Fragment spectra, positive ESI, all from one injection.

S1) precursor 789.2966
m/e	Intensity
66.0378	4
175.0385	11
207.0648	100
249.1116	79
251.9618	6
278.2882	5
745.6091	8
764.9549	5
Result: Fragment formulas: 249.1116 C14H17O4+, 207.0648 C11H11O4+, 175.0385 C10H7O3+. Likely formula C39H48O17 ([M+H]+, ion C39H49O17+). Likely class: Lignan glycosides. Estimated probability 0.97. Retention 5.5 min.
Chance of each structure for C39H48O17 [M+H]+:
0.48 COc1cc(C=CC(=O)OCC2OC(OCC3C(CO)Cc4cc(OC)c(O)c(OC)c4C3c3cc(OC)c(O)c(OC)c3)C(O)C(O)C2O)cc(OC)c1O
0.06 COc1cc(C=CC(=O)OCC2OC(OCC3C(Cc4cc(OC)c(O)c(OC)c4)COC3c3cc(OC)c(O)c(OC)c3)C(O)C(O)C2O)cc(OC)c1O
0.06 COc1cc(C=CC(=O)OCC2OC(OCC3C(OC)Cc4cc(OC)c(O)c(OC)c4C3c3cc(OC)c(O)c(OC)c3)C(O)C(O)C2O)cc(OC)c1O
0.40 something else

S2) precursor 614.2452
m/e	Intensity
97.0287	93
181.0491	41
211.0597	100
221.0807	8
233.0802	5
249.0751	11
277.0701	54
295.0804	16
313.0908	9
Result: Likely formula C28H36O14 ([M+NH4]+, ion C28H40NO14+). Likely class: Tannins. Estimated probability 0.99. Retention 5.3 min.
Chance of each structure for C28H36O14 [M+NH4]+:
0.30 COc1cc(C(=O)OCC2(O)COC(OC3C(OCCc4ccccc4)OC(CO)C(O)C3O)C2O)cc(OC)c1O
0.08 COc1cc(C(=O)OCC2(O)COC(OCC3OC(OCCc4ccccc4)C(O)C(O)C3O)C2O)cc(OC)c1O (in silico)
0.62 something else

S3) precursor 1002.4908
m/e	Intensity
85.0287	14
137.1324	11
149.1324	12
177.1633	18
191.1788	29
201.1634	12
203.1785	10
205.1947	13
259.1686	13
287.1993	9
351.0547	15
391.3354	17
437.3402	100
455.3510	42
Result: Likely formula C48H72O21 ([M+NH4]+, ion C48H76NO21+). Estimated probability 0.97. Retention 5.7 min.

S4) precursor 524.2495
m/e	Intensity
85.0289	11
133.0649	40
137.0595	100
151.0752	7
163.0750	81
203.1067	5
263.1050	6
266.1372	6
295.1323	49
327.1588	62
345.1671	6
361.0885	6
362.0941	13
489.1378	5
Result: Likely formula C26H34O10 ([M+NH4]+, ion C26H38NO10+). Estimated probability 0.95. Retention 5.2 min.

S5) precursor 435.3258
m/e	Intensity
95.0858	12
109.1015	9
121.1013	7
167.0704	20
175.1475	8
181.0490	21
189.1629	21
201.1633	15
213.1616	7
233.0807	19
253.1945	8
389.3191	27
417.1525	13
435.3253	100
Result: Ion formula C30H43O2+; adduct and structure open. Estimated probability 1.00. Retention 5.2 min.

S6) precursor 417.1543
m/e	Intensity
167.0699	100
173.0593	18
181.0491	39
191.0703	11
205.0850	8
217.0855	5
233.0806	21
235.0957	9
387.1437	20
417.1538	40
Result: Assigned ions: 387.1437 C21H23O7+, 233.0806 C13H13O4+, 191.0703 C11H11O3+, 181.0491 C9H9O4+, 173.0593 C11H9O2+, 167.0699 C9H11O3+. Ion formula C22H25O8+; adduct and structure open. Likely class: Furanoid lignans. Estimated probability 1.00. Retention 5.1 min.

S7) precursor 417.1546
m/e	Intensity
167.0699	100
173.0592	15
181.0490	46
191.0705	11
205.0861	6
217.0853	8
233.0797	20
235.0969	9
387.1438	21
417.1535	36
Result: Ion formula C22H25O8+; adduct and structure open. Likely class: Furanoid lignans. Estimated probability 1.00. Retention 5.2 min.

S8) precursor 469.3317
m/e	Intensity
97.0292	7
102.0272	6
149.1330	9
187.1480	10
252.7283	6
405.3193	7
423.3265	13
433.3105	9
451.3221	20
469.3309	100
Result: Ion formula C30H45O4+; adduct and structure open. May be an in-source fragment. Estimated probability 0.99. Retention 5.3 min.

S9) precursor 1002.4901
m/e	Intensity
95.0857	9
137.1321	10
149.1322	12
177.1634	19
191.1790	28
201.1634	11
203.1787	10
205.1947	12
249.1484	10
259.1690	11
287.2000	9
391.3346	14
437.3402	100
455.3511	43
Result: Main product ions: 455.3511 C30H47O3+, 437.3402 C30H45O2+, 191.1790 C14H23+. Likely formula C48H72O21 ([M+NH4]+, ion C48H76NO21+). Estimated probability 0.97. Retention 5.7 min.

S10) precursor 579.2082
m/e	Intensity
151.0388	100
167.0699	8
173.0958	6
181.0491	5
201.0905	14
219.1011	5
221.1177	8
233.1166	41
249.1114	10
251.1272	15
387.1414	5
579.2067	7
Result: Peaks explained: 251.1272 C14H19O4+, 233.1166 C14H17O3+, 201.0905 C13H13O2+, 151.0388 C8H7O3+. Ion formula C28H35O13+; adduct and structure open. Estimated probability 0.94. Retention 5.0 min.

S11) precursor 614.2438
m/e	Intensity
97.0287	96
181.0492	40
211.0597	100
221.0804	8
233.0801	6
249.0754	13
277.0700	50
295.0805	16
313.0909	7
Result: Assigned ions: 295.0805 C14H15O7+, 277.0700 C14H13O6+, 249.0754 C13H13O5+, 211.0597 C10H11O5+, 181.0492 C9H9O4+, 97.0287 C5H5O2+. Likely formula C28H36O14 ([M+NH4]+, ion C28H40NO14+). Likely class: Tannins. Estimated probability 0.99. Retention 5.3 min.
Chance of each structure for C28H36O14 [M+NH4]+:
0.30 COc1cc(C(=O)OCC2(O)COC(OC3C(OCCc4ccccc4)OC(CO)C(O)C3O)C2O)cc(OC)c1O
0.08 COc1cc(C(=O)OCC2(O)COC(OCC3OC(OCCc4ccccc4)C(O)C(O)C3O)C2O)cc(OC)c1O (in silico)
0.62 something else

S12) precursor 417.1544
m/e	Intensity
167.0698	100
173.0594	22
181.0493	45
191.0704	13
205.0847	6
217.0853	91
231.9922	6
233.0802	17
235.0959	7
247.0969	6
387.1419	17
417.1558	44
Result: Ion formula C22H25O8+; adduct and structure open. Estimated probability 1.00. Retention 5.5 min.

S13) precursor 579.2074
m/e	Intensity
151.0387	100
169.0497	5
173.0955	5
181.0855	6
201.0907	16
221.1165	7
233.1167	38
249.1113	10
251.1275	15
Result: Main product ions: 233.1167 C14H17O3+, 151.0387 C8H7O3+. Ion formula C28H35O13+; adduct and structure open. Estimated probability 0.94. Retention 5.0 min.

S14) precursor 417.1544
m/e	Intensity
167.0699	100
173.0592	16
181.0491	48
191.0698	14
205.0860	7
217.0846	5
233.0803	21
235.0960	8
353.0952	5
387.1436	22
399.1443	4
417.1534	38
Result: Ion formula C22H25O8+; adduct and structure open. Likely class: Furanoid lignans. Estimated probability 1.00. Retention 5.1 min.

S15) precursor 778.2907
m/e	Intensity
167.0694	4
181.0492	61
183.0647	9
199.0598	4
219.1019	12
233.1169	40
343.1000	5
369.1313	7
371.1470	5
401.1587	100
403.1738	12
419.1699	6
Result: Likely formula C37H44O17 ([M+NH4]+, ion C37H48NO17+). Estimated probability 0.96. Retention 5.3 min.

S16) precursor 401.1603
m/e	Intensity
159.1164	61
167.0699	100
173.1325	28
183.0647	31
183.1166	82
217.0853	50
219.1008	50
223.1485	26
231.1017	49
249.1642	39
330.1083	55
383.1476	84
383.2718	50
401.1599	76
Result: Tentative composition C22H25O7+. Likely class: Furanoid lignans. Estimated probability 0.86. Retention 5.4 min.

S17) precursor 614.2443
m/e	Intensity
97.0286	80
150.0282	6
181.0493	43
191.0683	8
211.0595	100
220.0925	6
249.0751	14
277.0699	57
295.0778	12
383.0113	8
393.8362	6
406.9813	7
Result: Likely formula C28H36O14 ([M+NH4]+, ion C28H40NO14+). Likely class: Tannins. Estimated probability 0.97. Retention 5.3 min.
Chance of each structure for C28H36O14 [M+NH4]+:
0.30 COc1cc(C(=O)OCC2(O)COC(OC3C(OCCc4ccccc4)OC(CO)C(O)C3O)C2O)cc(OC)c1O
0.08 COc1cc(C(=O)OCC2(O)COC(OCC3OC(OCCc4ccccc4)C(O)C(O)C3O)C2O)cc(OC)c1O (in silico)
0.62 something else

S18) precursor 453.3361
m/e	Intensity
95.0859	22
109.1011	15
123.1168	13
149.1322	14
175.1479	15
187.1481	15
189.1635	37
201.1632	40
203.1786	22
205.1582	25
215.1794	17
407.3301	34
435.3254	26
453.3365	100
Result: Peaks explained: 201.1632 C15H21+, 189.1635 C14H21+. Ion formula C30H45O3+; adduct and structure open. Likely class: Prenol lipids. Estimated probability 1.00. Retention 5.2 min.

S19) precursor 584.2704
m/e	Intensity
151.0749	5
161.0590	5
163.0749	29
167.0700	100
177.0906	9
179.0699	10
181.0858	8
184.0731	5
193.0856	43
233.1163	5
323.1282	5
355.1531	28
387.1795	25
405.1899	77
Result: Peaks explained: 405.1899 C22H29O7+, 193.0856 C11H13O3+, 167.0700 C9H11O3+, 163.0749 C10H11O2+. Likely formula C28H38O12 ([M+NH4]+, ion C28H42NO12+). Estimated probability 0.99. Retention 5.1 min.

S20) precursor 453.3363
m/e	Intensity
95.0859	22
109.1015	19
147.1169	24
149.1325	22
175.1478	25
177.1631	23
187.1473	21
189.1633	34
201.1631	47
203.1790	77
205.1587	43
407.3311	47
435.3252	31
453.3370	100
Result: Ion formula C30H45O3+; adduct and structure open. Likely class: Prenol lipids. Estimated probability 1.00. Retention 5.2 min.

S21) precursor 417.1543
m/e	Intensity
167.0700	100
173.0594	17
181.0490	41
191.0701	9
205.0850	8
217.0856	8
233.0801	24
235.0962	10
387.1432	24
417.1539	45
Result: Ion formula C22H25O8+; adduct and structure open. Likely class: Furanoid lignans. Estimated probability 1.00. Retention 5.2 min.

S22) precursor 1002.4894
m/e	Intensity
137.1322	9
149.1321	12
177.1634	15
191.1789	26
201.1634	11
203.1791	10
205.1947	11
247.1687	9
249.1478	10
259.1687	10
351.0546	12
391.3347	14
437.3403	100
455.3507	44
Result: Likely formula C48H72O21 ([M+NH4]+, ion C48H76NO21+). Estimated probability 0.97. Retention 5.7 min.

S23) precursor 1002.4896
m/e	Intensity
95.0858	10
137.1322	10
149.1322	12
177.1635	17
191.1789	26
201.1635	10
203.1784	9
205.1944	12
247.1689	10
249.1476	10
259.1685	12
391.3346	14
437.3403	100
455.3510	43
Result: Likely formula C48H72O21 ([M+NH4]+, ion C48H76NO21+). Estimated probability 0.97. Retention 5.7 min.

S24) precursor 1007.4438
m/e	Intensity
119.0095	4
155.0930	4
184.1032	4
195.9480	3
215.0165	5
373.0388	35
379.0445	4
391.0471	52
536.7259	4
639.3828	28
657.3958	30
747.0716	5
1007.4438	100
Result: Likely formula C48H72O21 ([M+Na]+, ion C48H72NaO21+). Likely class: Prenol lipids. Estimated probability 0.93. Retention 5.7 min.

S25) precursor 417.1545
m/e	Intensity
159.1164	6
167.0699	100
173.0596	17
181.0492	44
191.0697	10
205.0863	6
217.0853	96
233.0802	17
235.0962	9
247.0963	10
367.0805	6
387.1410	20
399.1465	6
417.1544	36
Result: Ion formula C22H25O8+; adduct and structure open. Likely class: Furanoid lignans. Estimated probability 0.95. Retention 5.5 min.
Chance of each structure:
0.24 Ciwujiatone, COc1cc(C(=O)C2COC(c3cc(OC)c(O)c(OC)c3)C2CO)cc(OC)c1O as [M+H-H2O]+
0.14 COc1cc(C2OCC3C(c4cc(OC)c5c(c4)OCO5)OCC23)cc(OC)c1O as [M+H]+
0.07 COc1cc(C2OCC3C(c4cc(OC)c(O)c(OC)c4)OCC23)cc(C=O)c1O as [M+H]+
0.55 something else

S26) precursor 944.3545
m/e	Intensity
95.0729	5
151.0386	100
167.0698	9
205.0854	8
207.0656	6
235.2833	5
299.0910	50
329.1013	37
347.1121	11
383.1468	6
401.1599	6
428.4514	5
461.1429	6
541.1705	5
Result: No confident match or formula. Retention 5.2 min.

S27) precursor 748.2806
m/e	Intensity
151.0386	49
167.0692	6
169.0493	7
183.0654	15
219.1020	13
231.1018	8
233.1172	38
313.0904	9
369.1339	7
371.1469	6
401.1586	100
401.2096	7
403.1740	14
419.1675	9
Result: Peaks explained: 403.1740 C22H27O7+, 401.1586 C22H25O7+, 233.1172 C14H17O3+, 219.1020 C13H15O3+, 183.0654 C9H11O4+, 151.0386 C8H7O3+. Likely formula C36H42O16 ([M+NH4]+, ion C36H46NO16+). Estimated probability 0.93. Retention 5.4 min.

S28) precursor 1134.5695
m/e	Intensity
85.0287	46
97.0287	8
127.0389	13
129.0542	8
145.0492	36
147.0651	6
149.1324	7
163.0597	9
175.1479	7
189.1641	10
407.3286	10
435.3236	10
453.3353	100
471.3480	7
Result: Likely formula C54H84O24 ([M+NH4]+, ion C54H88NO24+). Estimated probability 0.99. Retention 5.2 min.

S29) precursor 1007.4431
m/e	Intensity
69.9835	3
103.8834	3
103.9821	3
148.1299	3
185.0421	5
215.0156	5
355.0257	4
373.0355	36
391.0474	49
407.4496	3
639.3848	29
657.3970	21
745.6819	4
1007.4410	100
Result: Main product ions: 391.0474 C12H16NaO13+, 355.0257 C12H12NaO11+, 215.0156 C6H8NaO7+, 185.0421 C6H10NaO5+. Likely formula C48H72O21 ([M+Na]+, ion C48H72NaO21+). Likely class: Prenol lipids. Estimated probability 0.93. Retention 5.7 min.

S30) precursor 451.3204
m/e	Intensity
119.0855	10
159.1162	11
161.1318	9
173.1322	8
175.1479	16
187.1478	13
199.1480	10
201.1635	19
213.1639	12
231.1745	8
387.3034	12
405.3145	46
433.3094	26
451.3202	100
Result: Ion formula C30H43O3+; adduct and structure open. Likely class: Prenol lipids. Estimated probability 1.00. Retention 5.1 min.

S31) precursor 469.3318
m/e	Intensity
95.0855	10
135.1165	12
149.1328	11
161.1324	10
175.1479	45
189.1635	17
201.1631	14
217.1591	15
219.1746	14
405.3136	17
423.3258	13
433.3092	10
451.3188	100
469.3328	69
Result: Ion formula C30H45O4+; adduct and structure open. Likely class: Prenol lipids. May be an in-source fragment. Estimated probability 1.00. Retention 5.4 min.

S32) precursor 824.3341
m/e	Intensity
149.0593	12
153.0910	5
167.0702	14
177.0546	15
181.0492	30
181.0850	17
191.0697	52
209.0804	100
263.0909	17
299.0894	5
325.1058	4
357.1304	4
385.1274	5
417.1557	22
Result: Fragments: 263.0909 C14H15O5+, 209.0804 C11H13O4+, 191.0697 C11H11O3+, 181.0850 C10H13O3+, 181.0492 C9H9O4+, 177.0546 C10H9O3+. Ion formula C39H54NO18+; adduct and structure open. Likely class: Lignan glycosides. Estimated probability 0.98. Retention 5.0 min.

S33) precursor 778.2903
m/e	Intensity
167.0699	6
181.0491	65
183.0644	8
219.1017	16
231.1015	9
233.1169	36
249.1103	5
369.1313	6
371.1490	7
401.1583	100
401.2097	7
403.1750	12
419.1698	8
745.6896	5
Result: Likely formula C37H44O17 ([M+NH4]+, ion C37H48NO17+). Likely class: Lignan glycosides. Estimated probability 0.96. Retention 5.3 min.

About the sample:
Sample origin: Gardenia jasminoides
Mass spectrometer: Orbitrap Fusion
Setting: botanical garden, adult live plants
Material: stem
Project: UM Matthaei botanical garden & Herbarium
Keywords: Plant peptides
